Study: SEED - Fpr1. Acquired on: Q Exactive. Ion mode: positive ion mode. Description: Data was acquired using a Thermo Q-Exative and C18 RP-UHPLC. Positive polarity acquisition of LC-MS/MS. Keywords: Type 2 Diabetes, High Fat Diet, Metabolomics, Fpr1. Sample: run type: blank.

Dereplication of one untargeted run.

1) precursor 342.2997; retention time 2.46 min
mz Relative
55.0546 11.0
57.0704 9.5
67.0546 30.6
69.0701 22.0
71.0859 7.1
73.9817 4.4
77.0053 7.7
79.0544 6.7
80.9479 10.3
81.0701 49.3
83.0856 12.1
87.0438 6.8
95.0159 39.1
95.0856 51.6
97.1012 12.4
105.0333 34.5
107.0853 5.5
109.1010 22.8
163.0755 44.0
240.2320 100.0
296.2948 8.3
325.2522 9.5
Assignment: Ion formula C20H40NO3+; adduct and structure open. Confidence 1.00.
Fragment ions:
55.0546: C4H7+
57.0704: C4H9+
67.0546: C5H7+
69.0701: C5H9+
71.0859: C5H11+
79.0544: C6H7+
81.0701: C6H9+
83.0856: C6H11+
87.0438: C4H7O2+
95.0856: C7H11+
97.1012: C7H13+
105.0333: C7H5O+
107.0853: C8H11+
109.1010: C8H13+
240.2320: C15H30NO+
296.2948: C19H38NO+

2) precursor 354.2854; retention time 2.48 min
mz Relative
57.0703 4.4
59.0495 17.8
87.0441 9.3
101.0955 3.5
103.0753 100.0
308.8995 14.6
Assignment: Ion C17H40NO6+, likely [M+NH4]+ of C17H36O6; structure open. Likely class: Organooxygen compounds. Confidence 0.94.
Fragment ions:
57.0703: C4H9+
59.0495: C3H7O+
87.0441: C4H7O2+
103.0753: C5H11O2+
Candidates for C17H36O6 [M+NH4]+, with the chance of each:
24% CCCCOCCOCCOCOCCOCCOCCCC
76% not listed

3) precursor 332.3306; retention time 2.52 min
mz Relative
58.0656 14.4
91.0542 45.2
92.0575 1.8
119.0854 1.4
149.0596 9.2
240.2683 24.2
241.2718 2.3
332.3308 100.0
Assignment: Ion formula C23H42N+; adduct and structure open. Confidence 1.00.
Fragment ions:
58.0656: C3H8N+
91.0542: C7H7+
240.2683: C16H34N+
332.3308: C23H42N+ (precursor)

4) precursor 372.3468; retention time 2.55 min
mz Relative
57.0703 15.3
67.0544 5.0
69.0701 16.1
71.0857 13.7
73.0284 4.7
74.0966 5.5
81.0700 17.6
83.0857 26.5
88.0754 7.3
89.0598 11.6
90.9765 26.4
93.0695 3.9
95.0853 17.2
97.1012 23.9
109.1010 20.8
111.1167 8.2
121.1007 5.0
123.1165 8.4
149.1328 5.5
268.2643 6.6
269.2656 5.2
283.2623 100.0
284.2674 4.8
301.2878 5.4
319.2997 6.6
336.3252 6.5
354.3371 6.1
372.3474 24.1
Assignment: Ion formula C22H46NO3+; adduct and structure open. Confidence 1.00.
Fragment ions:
57.0703: C4H9+
67.0544: C5H7+
69.0701: C5H9+
71.0857: C5H11+
73.0284: C3H5O2+
81.0700: C6H9+
83.0857: C6H11+
95.0853: C7H11+
97.1012: C7H13+
109.1010: C8H13+
111.1167: C8H15+
121.1007: C9H13+
123.1165: C9H15+
149.1328: C11H17+
268.2643: C17H34NO+
283.2623: C18H35O2+
301.2878: C22H37+
319.2997: C22H39O+
336.3252: C22H42NO+
354.3371: C22H44NO2+
372.3474: C22H46NO3+ (precursor)
Candidates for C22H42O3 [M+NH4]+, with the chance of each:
10% 6-heptadecyl-4-hydroxyoxan-2-one, CCCCCCCCCCCCCCCCCC1CC(O)CC(=O)O1
90% not listed

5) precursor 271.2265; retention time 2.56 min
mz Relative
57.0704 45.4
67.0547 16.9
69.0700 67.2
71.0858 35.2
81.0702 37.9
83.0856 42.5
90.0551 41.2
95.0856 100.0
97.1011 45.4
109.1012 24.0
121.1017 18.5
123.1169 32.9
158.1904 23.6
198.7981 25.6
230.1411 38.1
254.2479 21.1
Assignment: Ion formula C16H31O3+; adduct and structure open. Confidence 0.93.
Fragment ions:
57.0704: C4H9+
67.0547: C5H7+
69.0700: C5H9+
71.0858: C5H11+
81.0702: C6H9+
83.0856: C6H11+
95.0856: C7H11+
97.1011: C7H13+
109.1012: C8H13+
121.1017: C9H13+
123.1169: C9H15+

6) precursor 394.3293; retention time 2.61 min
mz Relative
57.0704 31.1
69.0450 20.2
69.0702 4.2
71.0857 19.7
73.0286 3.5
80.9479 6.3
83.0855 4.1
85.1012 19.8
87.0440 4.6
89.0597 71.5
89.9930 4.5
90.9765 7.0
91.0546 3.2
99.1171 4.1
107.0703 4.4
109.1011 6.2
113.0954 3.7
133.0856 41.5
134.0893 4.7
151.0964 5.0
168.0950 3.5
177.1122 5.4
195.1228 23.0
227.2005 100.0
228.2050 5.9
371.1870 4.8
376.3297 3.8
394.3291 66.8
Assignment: Ion formula C22H45NNaO3+; adduct and structure open. Another ion of the same compound would help confirm this. Confidence 0.96.
Fragment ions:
57.0704: C4H9+
69.0702: C5H9+
71.0857: C5H11+
83.0855: C6H11+
85.1012: C6H13+
87.0440: C4H7O2+
99.1171: C7H15+
107.0703: C4H11O3+
109.1011: C8H13+
227.2005: C14H27O2+
394.3291: C22H45NNaO3+ (precursor)

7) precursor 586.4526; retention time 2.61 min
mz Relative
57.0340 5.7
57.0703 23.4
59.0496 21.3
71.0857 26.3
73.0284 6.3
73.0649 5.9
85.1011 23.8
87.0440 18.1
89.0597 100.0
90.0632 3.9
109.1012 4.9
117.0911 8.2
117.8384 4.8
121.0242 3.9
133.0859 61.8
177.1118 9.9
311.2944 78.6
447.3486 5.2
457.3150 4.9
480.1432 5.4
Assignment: Ion C29H64NO10+, likely [M+NH4]+ of C29H60O10; structure open. Likely class: Organooxygen compounds. Confidence 0.94.
Fragment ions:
57.0340: C3H5O+
57.0703: C4H9+
59.0496: C3H7O+
71.0857: C5H11+
73.0284: C3H5O2+
73.0649: C4H9O+
85.1011: C6H13+
87.0440: C4H7O2+
89.0597: C4H9O2+
109.1012: C8H13+
117.0911: C6H13O2+
133.0859: C6H13O3+
177.1118: C8H17O4+
311.2944: C20H39O2+
Candidates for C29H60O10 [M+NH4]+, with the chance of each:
52% CCCCCCCCCCCOCCOCCOCCOCCOCCOCCOCCOCCOCCO
48% not listed

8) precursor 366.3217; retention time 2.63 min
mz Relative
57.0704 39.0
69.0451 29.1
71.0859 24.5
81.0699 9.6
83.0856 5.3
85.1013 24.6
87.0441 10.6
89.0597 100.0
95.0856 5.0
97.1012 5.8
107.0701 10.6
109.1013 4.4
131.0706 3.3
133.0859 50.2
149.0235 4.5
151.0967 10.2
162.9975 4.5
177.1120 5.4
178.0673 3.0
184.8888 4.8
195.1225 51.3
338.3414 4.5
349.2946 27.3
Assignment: Ion C19H44NO5+, likely [M+NH4]+ of C19H40O5; structure open. Confidence 0.97.
Fragment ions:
57.0704: C4H9+
71.0859: C5H11+
81.0699: C6H9+
83.0856: C6H11+
85.1013: C6H13+
87.0441: C4H7O2+
95.0856: C7H11+
97.1012: C7H13+
107.0701: C4H11O3+
109.1013: C8H13+
151.0967: C6H15O4+
195.1225: C8H19O5+
349.2946: C19H41O5+
Candidates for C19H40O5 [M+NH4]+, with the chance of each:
50% 2-[2-[2-(2-undecoxyethoxy)ethoxy]ethoxy]ethanol, CCCCCCCCCCCOCCOCCOCCOCCO
4% 2-[2-[2-[2-(9-methyldecoxy)ethoxy]ethoxy]ethoxy]ethanol, CC(C)CCCCCCCCOCCOCCOCCOCCO
46% not listed

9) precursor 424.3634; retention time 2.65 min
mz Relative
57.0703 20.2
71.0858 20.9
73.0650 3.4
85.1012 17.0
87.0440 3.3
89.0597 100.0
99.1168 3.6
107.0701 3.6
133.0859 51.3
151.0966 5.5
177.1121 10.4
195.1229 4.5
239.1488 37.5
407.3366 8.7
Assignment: Laureth-5, CCCCCCCCCCCCOCCOCCOCCOCCOCCO or a close isomer (C22H46O6, [M+NH4]+). Likely class: Organooxygen compounds. Confidence 0.94.
Fragment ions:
57.0703: C4H9+
71.0858: C5H11+
85.1012: C6H13+
151.0966: C6H15O4+
195.1229: C8H19O5+
239.1488: C10H23O6+
407.3366: C22H47O6+
Candidates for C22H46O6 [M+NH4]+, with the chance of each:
35% Laureth-5, CCCCCCCCCCCCOCCOCCOCCOCCOCCO
7% CCCCCC(C)CCCCCOCCOCCOCCOCCOCCO
6% CCCCCCCCC(C)CCOCCOCCOCCOCCOCCO
3% CCCCCCC(C)CCCCOCCOCCOCCOCCOCCO
49% not listed

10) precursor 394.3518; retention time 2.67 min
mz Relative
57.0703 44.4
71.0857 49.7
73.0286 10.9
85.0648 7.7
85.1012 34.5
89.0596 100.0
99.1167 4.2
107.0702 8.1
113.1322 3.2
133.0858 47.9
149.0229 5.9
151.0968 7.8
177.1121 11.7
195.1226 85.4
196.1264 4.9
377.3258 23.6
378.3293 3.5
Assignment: Ion C21H48NO5+, likely [M+NH4]+ of C21H44O5; structure open. Likely class: Organooxygen compounds. Confidence 0.99.
Fragment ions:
57.0703: C4H9+
71.0857: C5H11+
73.0286: C3H5O2+
85.0648: C5H9O+
85.1012: C6H13+
99.1167: C7H15+
107.0702: C4H11O3+
151.0968: C6H15O4+
195.1226: C8H19O5+
377.3258: C21H45O5+
Candidates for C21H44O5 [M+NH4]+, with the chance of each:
30% 2-[2-[2-(2-tridecoxyethoxy)ethoxy]ethoxy]ethanol, CCCCCCCCCCCCCOCCOCCOCCOCCO
5% 2-[2-[2-[2-(11-methyldodecoxy)ethoxy]ethoxy]ethoxy]ethanol, CC(C)CCCCCCCCCCOCCOCCOCCOCCO
65% not listed

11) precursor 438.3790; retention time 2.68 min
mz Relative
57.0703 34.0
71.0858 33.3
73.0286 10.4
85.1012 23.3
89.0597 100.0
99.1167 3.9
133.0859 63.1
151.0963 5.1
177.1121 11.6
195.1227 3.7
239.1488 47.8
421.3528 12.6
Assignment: Ion C23H52NO6+, likely [M+NH4]+ of C23H48O6; structure open. Confidence 0.99.
Fragment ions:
57.0703: C4H9+
71.0858: C5H11+
73.0286: C3H5O2+
85.1012: C6H13+
151.0963: C6H15O4+
239.1488: C10H23O6+
421.3528: C23H49O6+
Candidates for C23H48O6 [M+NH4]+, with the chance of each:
30% 2-[2-[2-[2-(2-tridecoxyethoxy)ethoxy]ethoxy]ethoxy]ethanol, CCCCCCCCCCCCCOCCOCCOCCOCCOCCO
70% not listed

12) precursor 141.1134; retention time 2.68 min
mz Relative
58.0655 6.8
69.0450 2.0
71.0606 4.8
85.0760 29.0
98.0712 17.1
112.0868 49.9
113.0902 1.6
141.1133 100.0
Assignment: C6H12N4, seen as [M+H]+. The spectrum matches Methenamine, C1N2CN3CN1CN(C2)C3 (MSI level 2). Class: Organoheterocyclic compounds / Triazinanes.
Fragment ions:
58.0655: C3H8N+
71.0606: C3H7N2+
85.0760: C4H9N2+
98.0712: C4H8N3+
112.0868: C5H10N3+
141.1133: C6H13N4+ (precursor)

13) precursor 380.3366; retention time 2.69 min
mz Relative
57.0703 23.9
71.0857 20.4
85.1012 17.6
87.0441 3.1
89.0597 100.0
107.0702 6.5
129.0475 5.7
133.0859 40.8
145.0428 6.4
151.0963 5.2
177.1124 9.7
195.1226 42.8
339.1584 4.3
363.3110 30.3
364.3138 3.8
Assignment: 3,6,9,12-Tetraoxatetracosan-1-ol, CCCCCCCCCCCCOCCOCCOCCOCCO or a close isomer (C20H42O5, [M+NH4]+). Likely class: Organooxygen compounds. Confidence 0.95.
Fragment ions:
57.0703: C4H9+
71.0857: C5H11+
85.1012: C6H13+
107.0702: C4H11O3+
151.0963: C6H15O4+
195.1226: C8H19O5+
363.3110: C20H43O5+
Candidates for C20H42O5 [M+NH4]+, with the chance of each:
38% 3,6,9,12-Tetraoxatetracosan-1-ol, CCCCCCCCCCCCOCCOCCOCCOCCO
3% 2-[2-[2-[2-(9-methylundecoxy)ethoxy]ethoxy]ethoxy]ethanol, CCC(C)CCCCCCCCOCCOCCOCCOCCO
3% 2-[2-[2-[2-(10-methylundecoxy)ethoxy]ethoxy]ethoxy]ethanol, CC(C)CCCCCCCCCOCCOCCOCCOCCO
56% not listed

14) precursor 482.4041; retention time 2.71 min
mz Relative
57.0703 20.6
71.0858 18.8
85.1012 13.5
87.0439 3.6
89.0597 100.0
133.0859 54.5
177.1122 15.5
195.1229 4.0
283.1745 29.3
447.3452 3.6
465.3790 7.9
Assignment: Ion C25H56NO7+, likely [M+NH4]+ of C25H52O7; structure open. Likely class: Organooxygen compounds. Confidence 1.00.
Fragment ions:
57.0703: C4H9+
71.0858: C5H11+
85.1012: C6H13+
195.1229: C8H19O5+
283.1745: C12H27O7+
465.3790: C25H53O7+
Candidates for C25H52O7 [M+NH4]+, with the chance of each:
30% CCCCCCCCCCCCCOCCOCCOCCOCCOCCOCCO
11% CC(C)CCCCCCCCCCOCCOCCOCCOCCOCCOCCO
59% not listed

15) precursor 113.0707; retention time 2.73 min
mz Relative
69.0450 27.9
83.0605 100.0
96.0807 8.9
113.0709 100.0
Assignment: Ion formula C5H9N2O+; adduct and structure open. Confidence 1.00.
Fragment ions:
69.0450: C3H5N2+
83.0605: C4H7N2+
113.0709: C5H9N2O+ (precursor)
Candidates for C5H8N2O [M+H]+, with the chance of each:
12% 2H-pyrimidin-1-ylmethanol, OCN1C=CC=NC1
3% N#CCCN1COC1 (in silico)
85% not listed

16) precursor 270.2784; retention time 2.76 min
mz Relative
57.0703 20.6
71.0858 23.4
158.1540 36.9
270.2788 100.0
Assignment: Ion C17H36NO+, likely [M+H]+ of C17H35NO; structure open. Confidence 0.97.
Fragment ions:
57.0703: C4H9+
71.0858: C5H11+
158.1540: C9H20NO+
270.2788: C17H36NO+ (precursor)
Candidates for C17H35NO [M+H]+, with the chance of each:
28% N,N-bis(2-ethylhexyl)formamide, CCCCC(CC)CN(C=O)CC(CC)CCCC
6% N,N-dioctylformamide, CCCCCCCCN(C=O)CCCCCCCC
4% N-octylnonanamide, CCCCCCCCNC(=O)CCCCCCCC
62% not listed

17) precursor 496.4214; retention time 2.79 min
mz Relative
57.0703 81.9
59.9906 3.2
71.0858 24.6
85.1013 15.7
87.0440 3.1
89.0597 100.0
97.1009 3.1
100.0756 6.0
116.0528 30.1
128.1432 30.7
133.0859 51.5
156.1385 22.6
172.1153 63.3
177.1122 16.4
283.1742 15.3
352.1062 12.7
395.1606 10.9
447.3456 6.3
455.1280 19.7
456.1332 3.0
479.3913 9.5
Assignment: Ion formula C26H58NO7+; adduct and structure open. Likely class: Organooxygen compounds. Confidence 0.99.
Fragment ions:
57.0703: C4H9+
71.0858: C5H11+
85.1013: C6H13+
156.1385: C9H18NO+
283.1742: C12H27O7+
479.3913: C26H55O7+

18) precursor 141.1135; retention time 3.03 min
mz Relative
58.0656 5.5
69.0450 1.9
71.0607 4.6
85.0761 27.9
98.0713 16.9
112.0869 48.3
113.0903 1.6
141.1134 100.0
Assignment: Neutral formula C6H12N4 ([M+H]+); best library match Methenamine, SMILES C1N2CN3CN1CN(C2)C3. Belongs to Triazinanes.
Fragment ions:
58.0656: C3H8N+
71.0607: C3H7N2+
85.0761: C4H9N2+
98.0713: C4H8N3+
112.0869: C5H10N3+
141.1134: C6H13N4+ (precursor)

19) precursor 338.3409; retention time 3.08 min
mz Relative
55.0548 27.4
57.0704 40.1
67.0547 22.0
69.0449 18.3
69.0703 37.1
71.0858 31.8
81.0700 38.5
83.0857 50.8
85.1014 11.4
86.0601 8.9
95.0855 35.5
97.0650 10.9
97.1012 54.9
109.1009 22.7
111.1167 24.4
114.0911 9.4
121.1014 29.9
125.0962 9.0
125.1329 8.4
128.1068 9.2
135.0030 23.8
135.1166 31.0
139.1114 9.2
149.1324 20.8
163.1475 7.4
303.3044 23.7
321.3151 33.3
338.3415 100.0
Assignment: C22H43NO, seen as [M+H]+: FA 22:1 amide.
Fragment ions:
55.0548: C4H7+
57.0704: C4H9+
67.0547: C5H7+
69.0703: C5H9+
71.0858: C5H11+
81.0700: C6H9+
83.0857: C6H11+
85.1014: C6H13+
86.0601: C4H8NO+
95.0855: C7H11+
97.0650: C6H9O+
97.1012: C7H13+
109.1009: C8H13+
111.1167: C8H15+
114.0911: C6H12NO+
121.1014: C9H13+
125.0962: C8H13O+
125.1329: C9H17+
128.1068: C7H14NO+
135.1166: C10H15+
139.1114: C9H15O+
149.1324: C11H17+
163.1475: C12H19+
303.3044: C22H39+
321.3151: C22H41O+
338.3415: C22H44NO+ (precursor)

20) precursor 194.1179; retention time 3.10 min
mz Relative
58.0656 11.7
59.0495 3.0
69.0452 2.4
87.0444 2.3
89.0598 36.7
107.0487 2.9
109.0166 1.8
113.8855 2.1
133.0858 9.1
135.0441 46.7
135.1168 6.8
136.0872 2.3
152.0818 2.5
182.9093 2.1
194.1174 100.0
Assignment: Ion formula C11H16NO2+; adduct and structure open. Confidence 1.00.
Fragment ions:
58.0656: C3H8N+
59.0495: C3H7O+
87.0444: C4H7O2+
107.0487: C7H7O+
135.0441: C8H7O2+
135.1168: C10H15+
194.1174: C11H16NO2+ (precursor)
Candidates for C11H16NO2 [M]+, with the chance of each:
15% (4-carboxyphenyl)methyl-trimethylazanium, C[N+](C)(C)Cc1ccc(C(=O)O)cc1
85% not listed

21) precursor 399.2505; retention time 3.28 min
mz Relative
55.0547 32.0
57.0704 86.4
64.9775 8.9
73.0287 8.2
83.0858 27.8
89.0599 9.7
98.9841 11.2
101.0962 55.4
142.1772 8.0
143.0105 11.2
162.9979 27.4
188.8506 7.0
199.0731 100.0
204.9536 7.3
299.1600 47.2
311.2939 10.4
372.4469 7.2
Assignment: Ion formula C18H40O7P+; adduct and structure open. Likely class: Organic phosphoric acids and derivatives. Confidence 1.00.
Fragment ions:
55.0547: C4H7+
57.0704: C4H9+
73.0287: C3H5O2+
83.0858: C6H11+
89.0599: C4H9O2+
98.9841: H4O4P+
101.0962: C6H13O+
143.0105: C2H8O5P+
199.0731: C6H16O5P+
299.1600: C12H28O6P+

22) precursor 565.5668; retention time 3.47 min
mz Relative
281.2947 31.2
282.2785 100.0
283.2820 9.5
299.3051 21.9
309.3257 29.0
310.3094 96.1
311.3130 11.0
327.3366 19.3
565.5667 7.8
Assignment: Ion C36H73N2O2+, likely [M+H]+ of C36H72N2O2; structure open. Confidence 0.99.
Fragment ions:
281.2947: C18H37N2+
282.2785: C18H36NO+
299.3051: C18H39N2O+
309.3257: C20H41N2+
310.3094: C20H40NO+
327.3366: C20H43N2O+
565.5667: C36H73N2O2+ (precursor)
Candidates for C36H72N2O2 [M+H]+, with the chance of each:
54% N-[2-(hexadecanoylamino)ethyl]octadecanamide, CCCCCCCCCCCCCCCCCC(=O)NCCNC(=O)CCCCCCCCCCCCCCC
46% not listed
